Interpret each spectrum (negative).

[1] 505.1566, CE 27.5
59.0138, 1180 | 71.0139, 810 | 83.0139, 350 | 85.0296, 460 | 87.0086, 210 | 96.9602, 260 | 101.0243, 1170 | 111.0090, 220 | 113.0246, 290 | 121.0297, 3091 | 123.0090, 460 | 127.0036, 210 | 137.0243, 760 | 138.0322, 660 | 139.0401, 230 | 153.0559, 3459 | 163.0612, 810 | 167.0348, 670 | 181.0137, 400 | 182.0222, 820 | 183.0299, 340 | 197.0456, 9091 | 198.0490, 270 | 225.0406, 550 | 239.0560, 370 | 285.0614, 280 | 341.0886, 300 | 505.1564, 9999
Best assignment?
Composition C21H29O14-; not identified further. Class: Tannins.

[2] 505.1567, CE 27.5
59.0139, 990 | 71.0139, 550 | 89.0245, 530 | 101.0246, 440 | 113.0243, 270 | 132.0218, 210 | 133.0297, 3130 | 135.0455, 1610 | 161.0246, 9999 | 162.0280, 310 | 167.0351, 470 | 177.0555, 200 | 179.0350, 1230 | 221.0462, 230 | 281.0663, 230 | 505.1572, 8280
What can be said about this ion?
Composition C21H29O14-; not identified further. Class: Fatty Acyls.

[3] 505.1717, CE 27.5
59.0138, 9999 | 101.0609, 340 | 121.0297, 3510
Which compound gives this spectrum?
Tentative composition C25H29O11-.

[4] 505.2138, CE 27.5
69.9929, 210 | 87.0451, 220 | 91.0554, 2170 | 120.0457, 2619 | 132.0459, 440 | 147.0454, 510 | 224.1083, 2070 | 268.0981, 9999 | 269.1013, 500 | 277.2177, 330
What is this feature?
Level 2: Asperphenamate | C32H30N2O4 | [M-H]- | O=C(NC(COC(=O)C(Cc1ccccc1)NC(=O)c1ccccc1)Cc1ccccc1)c1ccccc1. Belongs to Organic acids and derivatives > Carboxylic acids and derivatives.

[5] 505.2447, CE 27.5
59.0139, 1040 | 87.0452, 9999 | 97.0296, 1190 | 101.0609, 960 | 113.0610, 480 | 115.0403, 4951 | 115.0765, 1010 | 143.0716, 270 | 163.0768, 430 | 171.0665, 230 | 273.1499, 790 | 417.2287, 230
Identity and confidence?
Tentative composition C27H37O9-.

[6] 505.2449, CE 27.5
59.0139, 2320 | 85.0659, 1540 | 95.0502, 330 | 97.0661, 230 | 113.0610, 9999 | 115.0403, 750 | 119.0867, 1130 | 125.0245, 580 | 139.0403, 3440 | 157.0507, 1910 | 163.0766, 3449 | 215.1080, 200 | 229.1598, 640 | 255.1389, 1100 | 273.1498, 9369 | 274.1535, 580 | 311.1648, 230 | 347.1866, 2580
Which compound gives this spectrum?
C27H37O9-; most likely C27H38O9 as [M-H]-. No structure assigned.

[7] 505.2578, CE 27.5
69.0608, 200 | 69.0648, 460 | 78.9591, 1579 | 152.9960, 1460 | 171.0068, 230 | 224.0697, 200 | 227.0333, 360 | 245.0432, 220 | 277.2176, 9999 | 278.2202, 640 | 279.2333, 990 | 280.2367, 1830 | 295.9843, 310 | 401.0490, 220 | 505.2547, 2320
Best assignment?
[M-H]- of LPG 18:3, C24H43O9P (rule-based lipid annotation).

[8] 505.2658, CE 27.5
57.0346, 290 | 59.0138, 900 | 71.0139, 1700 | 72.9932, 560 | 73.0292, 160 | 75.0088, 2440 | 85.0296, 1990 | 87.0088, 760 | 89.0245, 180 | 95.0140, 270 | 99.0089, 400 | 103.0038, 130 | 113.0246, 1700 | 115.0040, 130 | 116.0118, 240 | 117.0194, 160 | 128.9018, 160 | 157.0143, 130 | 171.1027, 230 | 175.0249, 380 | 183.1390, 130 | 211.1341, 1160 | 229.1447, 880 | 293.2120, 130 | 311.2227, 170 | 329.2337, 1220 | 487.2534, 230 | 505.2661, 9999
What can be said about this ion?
C24H41O11-; most likely C24H42O11 as [M-H]-. No structure assigned.

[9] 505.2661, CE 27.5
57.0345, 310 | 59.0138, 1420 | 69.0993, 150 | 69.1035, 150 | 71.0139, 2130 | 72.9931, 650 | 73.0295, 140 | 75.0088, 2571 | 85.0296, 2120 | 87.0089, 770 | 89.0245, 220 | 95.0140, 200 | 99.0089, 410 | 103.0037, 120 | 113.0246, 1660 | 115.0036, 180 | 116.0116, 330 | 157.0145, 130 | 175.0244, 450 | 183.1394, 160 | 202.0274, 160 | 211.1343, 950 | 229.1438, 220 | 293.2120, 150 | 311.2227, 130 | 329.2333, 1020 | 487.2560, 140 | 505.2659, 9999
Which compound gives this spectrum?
C24H41O11-; most likely C24H42O11 as [M-H]-. No structure assigned.

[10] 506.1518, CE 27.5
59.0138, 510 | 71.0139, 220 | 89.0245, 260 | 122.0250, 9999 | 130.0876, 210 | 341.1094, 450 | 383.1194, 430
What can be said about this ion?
Tentative composition C20H28NO14-.

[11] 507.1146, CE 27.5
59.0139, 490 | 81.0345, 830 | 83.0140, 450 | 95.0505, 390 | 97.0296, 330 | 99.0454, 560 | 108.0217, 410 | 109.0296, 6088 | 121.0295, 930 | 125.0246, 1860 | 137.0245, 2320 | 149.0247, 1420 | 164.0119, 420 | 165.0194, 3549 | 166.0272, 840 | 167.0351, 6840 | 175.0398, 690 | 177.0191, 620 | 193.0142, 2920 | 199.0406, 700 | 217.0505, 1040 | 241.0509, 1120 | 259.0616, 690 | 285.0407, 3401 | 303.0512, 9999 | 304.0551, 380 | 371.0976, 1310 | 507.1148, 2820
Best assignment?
C23H23O13-; most likely C23H24O13 as [M-H]-. No structure assigned.
Structure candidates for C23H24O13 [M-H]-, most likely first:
  CC(=O)OCC1OC(OC2=Cc3c(O)cc(O)cc3OC2c2cc(O)c(O)c(O)c2)C(O)C(O)C1O 0.22
  CC(=O)OCC1OC(OC2=C(c3ccc(O)c(O)c3)OC3C=C(O)C=C(O)C3C2=O)C(O)C(O)C1O (in silico) 0.09
  none of these 0.69

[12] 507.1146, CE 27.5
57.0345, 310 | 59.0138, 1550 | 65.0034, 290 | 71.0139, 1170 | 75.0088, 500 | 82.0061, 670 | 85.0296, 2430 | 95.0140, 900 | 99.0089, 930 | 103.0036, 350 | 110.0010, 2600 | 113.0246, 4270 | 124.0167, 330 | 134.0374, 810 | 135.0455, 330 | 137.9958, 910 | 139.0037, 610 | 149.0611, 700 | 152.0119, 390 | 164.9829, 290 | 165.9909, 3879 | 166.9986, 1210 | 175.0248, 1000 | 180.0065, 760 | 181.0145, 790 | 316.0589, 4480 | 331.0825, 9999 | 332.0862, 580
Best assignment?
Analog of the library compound (COc1cc(-c2oc3cc(OC4OC(C(=O)O)C(O)C(O)C4O)cc(O)c3c(=O)c2OC)ccc1O); mass difference +2.0157, +H2. Likely C23H24O13, observed as [M-H]-. The scaffold is a hypothesis.

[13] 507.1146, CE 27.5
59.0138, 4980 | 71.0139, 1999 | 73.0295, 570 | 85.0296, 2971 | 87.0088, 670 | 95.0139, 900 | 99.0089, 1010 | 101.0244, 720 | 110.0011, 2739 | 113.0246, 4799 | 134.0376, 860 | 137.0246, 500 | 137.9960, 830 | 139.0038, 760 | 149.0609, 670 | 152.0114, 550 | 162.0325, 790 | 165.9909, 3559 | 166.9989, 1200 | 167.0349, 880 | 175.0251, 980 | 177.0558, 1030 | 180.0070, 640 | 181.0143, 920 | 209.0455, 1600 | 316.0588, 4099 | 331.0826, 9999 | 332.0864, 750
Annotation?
C23H23O13-; most likely C23H24O13 as [M-H]-. No structure assigned. Class: Flavonoids.

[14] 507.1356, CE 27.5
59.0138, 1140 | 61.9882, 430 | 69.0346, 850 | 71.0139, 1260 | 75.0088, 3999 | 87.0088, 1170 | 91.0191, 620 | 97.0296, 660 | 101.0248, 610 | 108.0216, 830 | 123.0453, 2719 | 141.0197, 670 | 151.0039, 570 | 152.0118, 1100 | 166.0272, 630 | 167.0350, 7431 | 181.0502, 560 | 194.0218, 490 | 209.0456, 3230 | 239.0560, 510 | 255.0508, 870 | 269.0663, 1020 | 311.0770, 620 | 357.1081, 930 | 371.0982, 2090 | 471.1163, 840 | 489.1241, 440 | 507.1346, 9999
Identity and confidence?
C20H27O15-; most likely C20H28O15 as [M-H]-. No structure assigned.
Structure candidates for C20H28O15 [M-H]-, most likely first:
  COc1cc(C(=O)OCC2OC(OCC(O)C(O)C(O)C(O)C(=O)O)C(O)C(O)C2O)ccc1O (in silico) 0.22
  none of these 0.78

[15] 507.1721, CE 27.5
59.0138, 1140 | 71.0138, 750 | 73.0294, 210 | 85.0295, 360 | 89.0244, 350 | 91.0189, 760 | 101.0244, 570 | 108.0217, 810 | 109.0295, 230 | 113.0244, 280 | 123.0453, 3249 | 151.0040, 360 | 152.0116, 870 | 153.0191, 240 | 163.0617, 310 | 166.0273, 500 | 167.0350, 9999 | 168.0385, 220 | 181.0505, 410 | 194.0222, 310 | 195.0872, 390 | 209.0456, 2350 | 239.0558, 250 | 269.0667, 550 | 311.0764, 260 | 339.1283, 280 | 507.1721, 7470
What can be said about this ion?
Composition C21H31O14-; not identified further.

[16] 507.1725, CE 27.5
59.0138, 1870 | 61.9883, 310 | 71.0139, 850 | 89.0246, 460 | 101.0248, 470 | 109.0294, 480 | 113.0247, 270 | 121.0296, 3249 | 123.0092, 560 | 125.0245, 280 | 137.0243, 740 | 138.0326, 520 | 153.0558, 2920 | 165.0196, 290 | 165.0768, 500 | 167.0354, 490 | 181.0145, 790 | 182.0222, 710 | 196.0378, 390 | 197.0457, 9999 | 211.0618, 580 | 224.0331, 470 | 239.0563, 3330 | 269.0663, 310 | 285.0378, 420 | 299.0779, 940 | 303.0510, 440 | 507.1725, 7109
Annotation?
Composition C21H31O14-; not identified further. Class: Tannins.

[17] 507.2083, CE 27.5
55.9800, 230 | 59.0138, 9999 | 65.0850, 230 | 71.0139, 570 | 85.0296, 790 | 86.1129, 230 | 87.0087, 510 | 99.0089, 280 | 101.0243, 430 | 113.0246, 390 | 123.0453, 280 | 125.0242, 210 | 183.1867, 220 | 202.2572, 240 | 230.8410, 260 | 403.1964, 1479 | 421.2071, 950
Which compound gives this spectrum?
Composition C22H35O13-; not identified further.

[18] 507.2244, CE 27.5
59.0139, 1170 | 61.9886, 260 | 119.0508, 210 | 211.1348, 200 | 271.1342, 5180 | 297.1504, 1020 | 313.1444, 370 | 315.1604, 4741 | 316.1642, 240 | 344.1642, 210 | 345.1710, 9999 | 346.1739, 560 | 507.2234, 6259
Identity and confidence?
C26H35O10-; most likely C26H36O10 as [M-H]-. No structure assigned.

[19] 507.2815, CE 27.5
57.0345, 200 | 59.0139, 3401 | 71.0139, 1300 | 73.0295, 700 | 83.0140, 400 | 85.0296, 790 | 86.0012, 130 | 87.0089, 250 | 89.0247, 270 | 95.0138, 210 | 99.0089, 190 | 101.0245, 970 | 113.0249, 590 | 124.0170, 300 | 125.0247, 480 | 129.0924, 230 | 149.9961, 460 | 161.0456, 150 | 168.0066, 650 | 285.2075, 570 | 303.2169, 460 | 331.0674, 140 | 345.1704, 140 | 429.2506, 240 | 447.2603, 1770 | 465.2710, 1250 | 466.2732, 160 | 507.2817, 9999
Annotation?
Composition C24H43O11-; not identified further.

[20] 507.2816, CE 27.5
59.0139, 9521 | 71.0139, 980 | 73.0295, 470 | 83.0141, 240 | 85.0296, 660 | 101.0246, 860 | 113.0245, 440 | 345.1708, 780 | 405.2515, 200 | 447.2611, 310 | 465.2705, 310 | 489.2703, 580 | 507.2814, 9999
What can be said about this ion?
C24H43O11-; most likely C24H44O11 as [M-H]-. No structure assigned.

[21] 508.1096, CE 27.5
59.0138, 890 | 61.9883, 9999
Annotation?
Level 4: C22H22NO13-.

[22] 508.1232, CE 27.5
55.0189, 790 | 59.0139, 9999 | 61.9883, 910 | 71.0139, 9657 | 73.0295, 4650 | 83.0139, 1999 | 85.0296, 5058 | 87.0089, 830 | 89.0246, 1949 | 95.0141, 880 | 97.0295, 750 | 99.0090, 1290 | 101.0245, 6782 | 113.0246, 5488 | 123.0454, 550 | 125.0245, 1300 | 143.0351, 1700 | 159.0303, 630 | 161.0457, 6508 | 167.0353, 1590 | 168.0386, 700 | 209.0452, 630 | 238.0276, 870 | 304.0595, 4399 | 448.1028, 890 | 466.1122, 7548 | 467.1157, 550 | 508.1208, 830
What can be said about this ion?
C20H27ClNO12-; most likely C20H28ClNO12 as [M-H]-. No structure assigned.

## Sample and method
Species named by the depositors: Scutellaria barbata
Acquired on: Q Exactive
Title: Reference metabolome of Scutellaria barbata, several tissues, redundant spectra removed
